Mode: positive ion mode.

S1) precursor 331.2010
130.0651 6 C9H8N+ indolylmethyl (quinolinium)
146.0599 5 C9H8NO+
159.0916 35 C10H11N2+ tryptophan immonium
160.0949 2
187.0864 4 C11H11N2O+
188.0704 100 C11H10NO2+
189.0738 7
205.0970 38 C11H13N2O2+
206.1005 3
285.1959 10 C18H25N2O+ (loss of CH2O2)
Identity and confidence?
Level 2: Trp-C8:0 | C19H26N2O3 | [M+H]+ | CCCCCCCC(=O)NC(Cc1c[nH]c2ccccc12)C(=O)O. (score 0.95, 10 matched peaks). Eluted at 369 s.

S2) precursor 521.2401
116.0704 4
129.1021 5 C6H13N2O+
130.0650 21 C9H8N+
131.0814 8 C5H11N2O2+
159.0916 36 C10H11N2+
187.0865 8 C11H11N2O+
188.0704 57 C11H10NO2+
189.0739 5
205.0970 85 C11H13N2O2+
206.1002 6
215.1178 100 C13H15N2O+
216.1216 8
225.1021 4 C14H13N2O+
243.1126 31 C14H15N2O2+
244.1160 3
261.1232 49 C14H17N2O3+
262.1262 4
285.1805 4 C14H25N2O4+
Which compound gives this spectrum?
The ion is C28H33N4O6+. Class: Carboxylic acids and derivatives. Eluted at 205 s.

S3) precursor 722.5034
121.0647 10 C8H9O+
123.0804 5 C8H11O+
130.0863 5
131.0702 11 C6H11O3+
133.0858 100 C6H13O3+
147.0803 9 C10H11O+
149.0959 6 C10H13O+
165.0910 13 C10H13O2+
175.0964 7 C8H15O4+
177.1120 19 C8H17O4+
191.1064 6 C12H15O2+
193.1218 5 C12H17O2+
209.1172 6 C12H17O3+
247.2056 27 C17H27O+
273.2214 7 C19H29O+
291.2316 55 C19H31O2+
292.2348 6
581.5107 8
What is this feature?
The ion is C37H72NO12+. Class: Phenol ethers. Eluted at 459 s.

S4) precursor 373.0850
116.0705 100 C5H10NO2+
117.0739 3
230.0269 88 C12H8NO2S+
231.0304 7
327.0799 4
327.1452 2
355.1398 27
356.1428 2
373.0850 33 C18H17N2O5S+ precursor
Identity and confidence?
C18H17N2O5S+ fits the precursor and fragments; [M+H]+ of C18H16N2O5S. Structure not assigned. Eluted at 249 s.

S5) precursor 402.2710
157.1336 7 C8H17N2O+
159.0764 15 C6H11N2O3+
183.1127 10 C9H15N2O2+
185.1283 9 C9H17N2O2+
199.1803 9 C11H23N2O+
201.1232 8 C9H17N2O3+
209.1283 4 C11H17N2O2+
227.1389 26 C11H19N2O3+
227.1752 8 C12H23N2O2+
254.1498 47 C12H20N3O3+
272.1603 100 C12H22N3O4+
273.1640 8
296.1966 10 C15H26N3O3+
298.2123 5 C15H28N3O3+
340.2229 4
357.2495 12 C17H33N4O4+ (loss of CH3NO)
367.2336 7 C18H31N4O4+ (loss of H2O + NH3)
385.2441 9 C18H33N4O5+ (loss of NH3)
Best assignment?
The ion is C18H36N5O5+. Eluted at 215 s.

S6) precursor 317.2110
109.1011 16 C8H13+
113.0595 11 C6H9O2+
113.0960 100 C7H13O+
121.1010 18 C9H13+
123.0803 13 C8H11O+
137.0960 31 C9H13O+
145.1010 14 C11H13+
157.1011 22 C12H13+
163.1117 14 C11H15O+
183.1166 27 C14H15+
197.1322 13 C15H17+
199.1478 20 C15H19+
203.1429 15 C14H19O+
239.1792 23 C18H23+ (loss of C2H6O3)
257.1896 27 C18H25O+ (loss of C2H4O2)
281.1897 16 C20H25O+ (loss of 2 H2O)
299.2002 53 C20H27O2+ (loss of H2O)
317.2106 18 C20H29O3+ precursor
Which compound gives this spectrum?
The ion is C20H29O3+. Eluted at 419 s.

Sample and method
Organism: Streptomyces sp.
MS platform: Q Exactive
Run details: extract: methanol; method: C18 reversed phase, positive mode DDA, Q Exactive; medium: ISP-2 agar; material: culture extract; time: 14 days
Project: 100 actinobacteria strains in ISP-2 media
